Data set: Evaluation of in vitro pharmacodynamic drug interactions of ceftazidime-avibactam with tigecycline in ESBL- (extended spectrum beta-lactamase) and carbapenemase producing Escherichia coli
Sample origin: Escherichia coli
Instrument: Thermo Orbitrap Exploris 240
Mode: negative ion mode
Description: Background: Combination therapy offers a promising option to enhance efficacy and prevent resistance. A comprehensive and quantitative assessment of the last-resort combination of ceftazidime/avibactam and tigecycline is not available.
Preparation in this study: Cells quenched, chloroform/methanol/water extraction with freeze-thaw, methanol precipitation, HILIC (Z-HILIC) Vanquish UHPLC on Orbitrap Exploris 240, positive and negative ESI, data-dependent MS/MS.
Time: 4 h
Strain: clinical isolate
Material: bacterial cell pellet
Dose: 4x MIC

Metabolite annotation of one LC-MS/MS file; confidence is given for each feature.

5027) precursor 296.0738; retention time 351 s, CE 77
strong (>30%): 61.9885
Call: The ion is best explained as C8H14N3O9-.

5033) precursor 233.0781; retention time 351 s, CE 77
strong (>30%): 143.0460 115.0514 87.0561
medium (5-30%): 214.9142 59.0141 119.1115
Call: Ion formula C8H13N2O6-; adduct and structure open.
Peak assignments: 143.0460 C5H7N2O3- (loss of C3H6O3); 115.0514 C4H7N2O2- (loss of C4H6O4); 87.0561 C3H7N2O- (loss of C5H6O5); 59.0141 C2H3O2- (loss of C6H10N2O4)

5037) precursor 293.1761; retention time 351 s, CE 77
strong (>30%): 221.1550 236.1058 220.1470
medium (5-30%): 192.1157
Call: C17H25O4-; most likely C17H26O4 as [M-H]-. No structure assigned.
Peak assignments: 236.1058 C13H16O4-•; 221.1550 C14H21O2- (loss of C3H4O2); 220.1470 C14H20O2-•
Ranked candidates for C17H26O4 [M-H]-: CC(C)(C)C1=CC(O)(CCC(=O)O)C=C(C(C)(C)C)C1=O, p=0.36; CCOC(=O)C1=CC(O)(C(C)(C)C)C(=O)C(C(C)(C)C)=C1, p=0.04; (3,5-ditert-butyl-4-hydroxyphenyl) 3-hydroxypropanoate, CC(C)(C)c1cc(OC(=O)CCO)cc(C(C)(C)C)c1O, p=0.04; something else, p=0.56

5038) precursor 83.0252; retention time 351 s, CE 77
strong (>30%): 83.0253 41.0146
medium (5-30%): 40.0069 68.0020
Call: C3H3N2O-; most likely C3H4N2O as [M-H]-. No structure assigned.
Peak assignments: 83.0253 C3H3N2O- (precursor); 68.0020 C2N2O-•
Ranked candidates for C3H4N2O [M-H]-: N-cyanoacetamide, CC(=O)NC#N, p=0.43; something else, p=0.57

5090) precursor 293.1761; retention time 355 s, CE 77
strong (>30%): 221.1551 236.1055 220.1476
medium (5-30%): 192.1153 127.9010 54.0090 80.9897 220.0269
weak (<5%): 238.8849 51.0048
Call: The ion is best explained as C17H25O4-.
Peak assignments: 236.1055 C13H16O4-•; 221.1551 C14H21O2- (loss of C3H4O2); 220.1476 C14H20O2-•

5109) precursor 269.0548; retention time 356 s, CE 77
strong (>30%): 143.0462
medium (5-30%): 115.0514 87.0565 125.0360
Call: C8H14ClN2O6-; most likely C8H14N2O6 as [M+Cl]-. No structure assigned.
Peak assignments: 143.0462 C5H7N2O3- (loss of C3H7ClO3); 125.0360 C5H5N2O2- (loss of C3H9ClO4); 115.0514 C4H7N2O2- (loss of C4H7ClO4); 87.0565 C3H7N2O- (loss of C5H7ClO5)
Ranked candidates for C8H14N2O6 [M+Cl]-: O=CNCC(=O)NC1OC(CO)C(O)C1O, p=0.25; O=CNCC(=O)NC1OCC(O)C(O)C1O (in silico), p=0.10; NC(=O)CN(C=O)C1OC(CO)C(O)C1O, p=0.06; something else, p=0.59

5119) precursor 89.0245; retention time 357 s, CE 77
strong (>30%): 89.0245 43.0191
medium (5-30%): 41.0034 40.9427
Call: Ion formula C3H5O3-; adduct and structure open.
Peak assignments: 89.0245 C3H5O3- (precursor); 43.0191 C2H3O- (loss of CH2O2); 41.0034 C2HO- (loss of CH4O2)

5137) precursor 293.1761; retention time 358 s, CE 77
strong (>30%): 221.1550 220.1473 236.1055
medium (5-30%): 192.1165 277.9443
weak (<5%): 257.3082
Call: Formula only (level 4): ion C17H25O4-; adduct uncertain.
Peak assignments: 236.1055 C13H16O4-•; 221.1550 C14H21O2- (loss of C3H4O2); 220.1473 C14H20O2-•
